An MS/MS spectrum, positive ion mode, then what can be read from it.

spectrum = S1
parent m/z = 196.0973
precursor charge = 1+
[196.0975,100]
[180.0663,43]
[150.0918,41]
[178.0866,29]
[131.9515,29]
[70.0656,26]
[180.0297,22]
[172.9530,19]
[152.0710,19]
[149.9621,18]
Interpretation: The ion is C10H14NO3+. (p = 0.99). tR 118 s.
Peak assignments: 70.0656 C4H8N+ loss of C6H6O3 | 150.0918 C9H12NO+ loss of CH2O2 | 152.0710 C8H10NO2+ loss of C2H4O | 178.0866 C10H12NO2+ loss of H2O | 180.0663 C9H10NO3+ loss of CH4 | 196.0975 C10H14NO3+ precursor

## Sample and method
Source: Homo sapiens
Instrument: Q Exactive
This injection: method: Q Exactive, C18 reverse phase, positive mode; material form: aqueous; extract: methanol-water (1:1); treatment: vegan diet; material: feces
Title: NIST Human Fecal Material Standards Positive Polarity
